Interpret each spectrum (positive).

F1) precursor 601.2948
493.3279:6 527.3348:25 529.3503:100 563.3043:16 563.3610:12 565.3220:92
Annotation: Not annotated. Retention time: 15.0 min.

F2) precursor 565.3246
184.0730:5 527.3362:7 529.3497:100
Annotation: Not annotated. Retention time: 15.0 min.

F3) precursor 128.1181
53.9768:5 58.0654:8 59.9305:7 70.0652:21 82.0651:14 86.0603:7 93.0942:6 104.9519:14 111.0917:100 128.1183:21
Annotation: Composition C6H14N3+; not identified further. (p = 1.00). Retention time: 15.0 min.
Peaks:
- 128.1183 precursor
- 111.0917 C6H11N2+ (loss of NH3)
- 82.0651 C5H8N+ (loss of CH6N2)
- 70.0652 C4H8N+ (loss of C2H6N2)
- 58.0654 C3H8N+ (loss of C3H6N2)

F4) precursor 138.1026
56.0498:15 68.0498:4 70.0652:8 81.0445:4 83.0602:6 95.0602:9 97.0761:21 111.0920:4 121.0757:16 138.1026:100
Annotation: Composition C7H12N3+; not identified further. (p = 0.98). Retention time: 15.0 min.
Peaks:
- 138.1026 precursor
- 121.0757 C7H9N2+ (loss of NH3)
- 111.0920 C6H11N2+ (loss of HCN)
- 97.0761 C5H9N2+ (loss of C2H3N)
- 95.0602 C5H7N2+ (loss of C2H5N)
- 83.0602 C4H7N2+ (loss of C3H5N)
- 81.0445 C4H5N2+ (loss of C3H7N)
- 70.0652 C4H8N+ (loss of C3H4N2)
- 68.0498 C4H6N+ (loss of C3H6N2)
- 56.0498 C3H6N+ (loss of C4H6N2)

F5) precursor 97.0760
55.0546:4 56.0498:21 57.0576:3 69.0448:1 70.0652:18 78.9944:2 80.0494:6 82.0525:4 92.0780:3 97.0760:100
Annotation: Composition C5H9N2+; not identified further. (p = 1.00). Retention time: 15.0 min.
Peaks:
- 97.0760 precursor
- 80.0494 C5H6N+ (loss of NH3)
- 70.0652 C4H8N+ (loss of HCN)
- 69.0448 C3H5N2+ (loss of C2H4)
- 56.0498 C3H6N+ (loss of C2H3N)
- 55.0546 C4H7+ (loss of CH2N2)

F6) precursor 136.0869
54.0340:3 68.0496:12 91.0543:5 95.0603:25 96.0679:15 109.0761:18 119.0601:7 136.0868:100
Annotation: Composition C7H10N3+; not identified further. (p = 1.00). Retention time: 15.1 min.
Peaks:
- 136.0868 precursor
- 119.0601 C7H7N2+ (loss of NH3)
- 109.0761 C6H9N2+ (loss of HCN)
- 95.0603 C5H7N2+ (loss of C2H3N)
- 68.0496 C4H6N+ (loss of C3H4N2)
- 54.0340 C3H4N+ (loss of C4H6N2)

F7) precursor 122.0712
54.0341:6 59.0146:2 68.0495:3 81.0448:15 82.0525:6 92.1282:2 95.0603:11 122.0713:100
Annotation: Composition C6H8N3+; not identified further. (p = 1.00). Retention time: 15.1 min.
Peaks:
- 122.0713 precursor
- 95.0603 C5H7N2+ (loss of HCN)
- 81.0448 C4H5N2+ (loss of C2H3N)
- 68.0495 C4H6N+ (loss of C2H2N2)
- 54.0341 C3H4N+ (loss of C3H4N2)

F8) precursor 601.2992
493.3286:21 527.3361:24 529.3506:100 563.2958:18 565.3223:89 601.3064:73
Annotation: No confident match or formula. Retention time: 15.1 min.

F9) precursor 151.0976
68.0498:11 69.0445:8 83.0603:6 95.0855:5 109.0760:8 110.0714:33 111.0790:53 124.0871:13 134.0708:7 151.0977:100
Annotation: Composition C7H11N4+; not identified further. (p = 0.99). Retention time: 15.1 min.
Peaks:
- 151.0977 precursor
- 134.0708 C7H8N3+ (loss of NH3)
- 124.0871 C6H10N3+ (loss of HCN)
- 110.0714 C5H8N3+ (loss of C2H3N)
- 109.0760 C6H9N2+ (loss of CH2N2)
- 83.0603 C4H7N2+ (loss of C3H4N2)
- 69.0445 C3H5N2+ (loss of C4H6N2)
- 68.0498 C4H6N+ (loss of C3H5N3)

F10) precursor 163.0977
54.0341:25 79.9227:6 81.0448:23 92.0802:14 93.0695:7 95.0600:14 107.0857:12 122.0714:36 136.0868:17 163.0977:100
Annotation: Composition C8H11N4+; not identified further. (p = 1.00). Retention time: 15.2 min.
Peaks:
- 163.0977 precursor
- 136.0868 C7H10N3+ (loss of HCN)
- 122.0714 C6H8N3+ (loss of C2H3N)
- 95.0600 C5H7N2+ (loss of C3H4N2)
- 81.0448 C4H5N2+ (loss of C4H6N2)
- 54.0341 C3H4N+

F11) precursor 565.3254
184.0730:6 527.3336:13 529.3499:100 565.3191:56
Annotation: Unknown. Retention time: 15.2 min.

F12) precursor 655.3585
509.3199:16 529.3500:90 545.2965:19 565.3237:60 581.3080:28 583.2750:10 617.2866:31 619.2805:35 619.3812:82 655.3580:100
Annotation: Unknown. Retention time: 15.2 min.

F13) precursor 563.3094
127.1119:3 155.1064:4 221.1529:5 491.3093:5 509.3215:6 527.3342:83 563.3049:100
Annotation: No confident match or formula. Retention time: 15.2 min.

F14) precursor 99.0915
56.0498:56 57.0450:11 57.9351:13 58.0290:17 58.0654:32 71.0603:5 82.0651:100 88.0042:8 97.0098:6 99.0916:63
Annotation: Composition C5H11N2+; not identified further. (p = 1.00). Retention time: 15.2 min.
Peaks:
- 99.0916 precursor
- 82.0651 C5H8N+ (loss of NH3)
- 71.0603 C3H7N2+ (loss of C2H4)
- 58.0654 C3H8N+ (loss of C2H3N)
- 57.0450 C2H5N2+ (loss of C3H6)
- 56.0498 C3H6N+ (loss of C2H5N)

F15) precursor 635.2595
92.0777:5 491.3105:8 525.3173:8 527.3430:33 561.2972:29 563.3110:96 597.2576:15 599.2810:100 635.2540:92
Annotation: No annotation. Retention time: 15.2 min.

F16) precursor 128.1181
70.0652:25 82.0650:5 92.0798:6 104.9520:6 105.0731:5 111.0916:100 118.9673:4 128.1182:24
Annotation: Composition C6H14N3+; not identified further. (p = 1.00). Retention time: 15.2 min.
Peaks:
- 128.1182 precursor
- 111.0916 C6H11N2+ (loss of NH3)
- 82.0650 C5H8N+ (loss of CH6N2)
- 70.0652 C4H8N+ (loss of C2H6N2)

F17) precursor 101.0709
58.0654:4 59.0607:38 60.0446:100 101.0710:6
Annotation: Composition C4H9N2O+; not identified further. (p = 1.00). Retention time: 15.3 min.
Peaks:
- 101.0710 precursor
- 60.0446 C2H6NO+ (loss of C2H3N)
- 59.0607 C2H7N2+ (loss of C2H2O)
- 58.0654 C3H8N+ (loss of HNCO)

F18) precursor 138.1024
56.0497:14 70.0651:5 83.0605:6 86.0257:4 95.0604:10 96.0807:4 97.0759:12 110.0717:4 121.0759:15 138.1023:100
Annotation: Composition C7H12N3+; not identified further. (p = 0.98). Retention time: 15.3 min.
Peaks:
- 138.1023 precursor
- 121.0759 C7H9N2+ (loss of NH3)
- 110.0717 C5H8N3+ (loss of C2H4)
- 97.0759 C5H9N2+ (loss of C2H3N)
- 96.0807 C6H10N+ (loss of CH2N2)
- 95.0604 C5H7N2+ (loss of C2H5N)
- 83.0605 C4H7N2+ (loss of C3H5N)
- 70.0651 C4H8N+ (loss of C3H4N2)
- 56.0497 C3H6N+ (loss of C4H6N2)

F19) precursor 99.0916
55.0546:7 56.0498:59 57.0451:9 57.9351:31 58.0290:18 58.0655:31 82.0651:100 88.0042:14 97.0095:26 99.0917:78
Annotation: Composition C5H11N2+; not identified further. (p = 1.00). Retention time: 15.3 min.
Peaks:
- 99.0917 precursor
- 82.0651 C5H8N+ (loss of NH3)
- 58.0655 C3H8N+ (loss of C2H3N)
- 57.0451 C2H5N2+ (loss of C3H6)
- 56.0498 C3H6N+ (loss of C2H5N)
- 55.0546 C4H7+ (loss of CH4N2)

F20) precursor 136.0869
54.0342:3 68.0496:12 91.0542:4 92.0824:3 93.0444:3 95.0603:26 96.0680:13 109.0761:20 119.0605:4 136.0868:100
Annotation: Composition C7H10N3+; not identified further. (p = 1.00). Retention time: 15.3 min.
Peaks:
- 136.0868 precursor
- 119.0605 C7H7N2+ (loss of NH3)
- 109.0761 C6H9N2+ (loss of HCN)
- 95.0603 C5H7N2+ (loss of C2H3N)
- 93.0444 C5H5N2+ (loss of C2H5N)
- 68.0496 C4H6N+ (loss of C3H4N2)
- 54.0342 C3H4N+ (loss of C4H6N2)

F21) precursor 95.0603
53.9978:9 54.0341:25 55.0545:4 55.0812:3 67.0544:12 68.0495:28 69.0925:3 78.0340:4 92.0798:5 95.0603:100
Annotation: Composition C5H7N2+; not identified further. (p = 1.00). Retention time: 15.4 min.
Peaks:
- 95.0603 precursor
- 78.0340 C5H4N+ (loss of NH3)
- 68.0495 C4H6N+ (loss of HCN)
- 55.0545 C4H7+ (loss of CN2)
- 54.0341 C3H4N+ (loss of C2H3N)

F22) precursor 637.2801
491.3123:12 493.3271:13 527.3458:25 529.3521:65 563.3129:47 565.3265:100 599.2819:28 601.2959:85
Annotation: Not annotated. Retention time: 15.4 min.

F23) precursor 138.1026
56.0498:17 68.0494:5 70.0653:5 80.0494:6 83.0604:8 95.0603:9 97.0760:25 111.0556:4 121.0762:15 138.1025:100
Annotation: Composition C7H12N3+; not identified further. (p = 1.00). Retention time: 15.4 min.
Peaks:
- 138.1025 precursor
- 121.0762 C7H9N2+ (loss of NH3)
- 97.0760 C5H9N2+ (loss of C2H3N)
- 95.0603 C5H7N2+ (loss of C2H5N)
- 83.0604 C4H7N2+ (loss of C3H5N)
- 80.0494 C5H6N+ (loss of C2H6N2)
- 70.0653 C4H8N+ (loss of C3H4N2)
- 68.0494 C4H6N+ (loss of C3H6N2)
- 56.0498 C3H6N+ (loss of C4H6N2)

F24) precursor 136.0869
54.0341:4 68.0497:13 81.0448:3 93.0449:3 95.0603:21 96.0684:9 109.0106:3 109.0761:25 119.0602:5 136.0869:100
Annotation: Composition C7H10N3+; not identified further. (p = 1.00). Retention time: 15.4 min.
Peaks:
- 136.0869 precursor
- 119.0602 C7H7N2+ (loss of NH3)
- 109.0761 C6H9N2+ (loss of HCN)
- 95.0603 C5H7N2+ (loss of C2H3N)
- 93.0449 C5H5N2+ (loss of C2H5N)
- 81.0448 C4H5N2+ (loss of C3H5N)
- 68.0497 C4H6N+ (loss of C3H4N2)
- 54.0341 C3H4N+ (loss of C4H6N2)

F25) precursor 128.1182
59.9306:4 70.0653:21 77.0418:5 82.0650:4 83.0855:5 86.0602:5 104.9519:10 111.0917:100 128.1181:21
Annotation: Composition C6H14N3+; not identified further. (p = 1.00). Retention time: 15.5 min.
Peaks:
- 128.1181 precursor
- 111.0917 C6H11N2+ (loss of NH3)
- 82.0650 C5H8N+ (loss of CH6N2)
- 70.0653 C4H8N+ (loss of C2H6N2)

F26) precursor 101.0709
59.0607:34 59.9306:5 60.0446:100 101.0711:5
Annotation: Composition C4H9N2O+; not identified further. (p = 1.00). Retention time: 15.5 min.
Peaks:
- 101.0711 precursor
- 60.0446 C2H6NO+ (loss of C2H3N)
- 59.0607 C2H7N2+ (loss of C2H2O)

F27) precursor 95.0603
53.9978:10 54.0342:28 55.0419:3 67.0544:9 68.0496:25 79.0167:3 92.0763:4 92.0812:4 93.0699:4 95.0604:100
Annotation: Composition C5H7N2+; not identified further. (p = 1.00). Retention time: 15.5 min.
Peaks:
- 95.0604 precursor
- 68.0496 C4H6N+ (loss of HCN)
- 54.0342 C3H4N+ (loss of C2H3N)

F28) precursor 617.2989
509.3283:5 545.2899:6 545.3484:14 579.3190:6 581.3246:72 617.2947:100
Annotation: Not annotated. Retention time: 15.5 min.

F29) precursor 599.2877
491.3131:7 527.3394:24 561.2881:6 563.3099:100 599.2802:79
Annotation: Unknown. Retention time: 15.5 min.

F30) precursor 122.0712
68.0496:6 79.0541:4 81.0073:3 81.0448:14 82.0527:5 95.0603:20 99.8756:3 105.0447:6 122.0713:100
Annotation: Composition C6H8N3+; not identified further. (p = 1.00). Retention time: 15.5 min.
Peaks:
- 122.0713 precursor
- 105.0447 C6H5N2+ (loss of NH3)
- 95.0603 C5H7N2+ (loss of HCN)
- 81.0448 C4H5N2+ (loss of C2H3N)
- 68.0496 C4H6N+ (loss of C2H2N2)

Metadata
Organism or sample type: Homo sapiens
Preparation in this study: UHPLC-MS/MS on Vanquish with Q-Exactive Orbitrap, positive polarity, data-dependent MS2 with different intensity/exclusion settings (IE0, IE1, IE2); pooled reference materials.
Material: vaginal fluid
Method: LC-MS/MS positive, data-dependent MS2 setting IE1
Project: Metabolomic Profiling of Biological Reference Materials using a Multi-Platform High Resolution Mass Spectrometric Approach
Keywords: Metabolomics, Biofluid
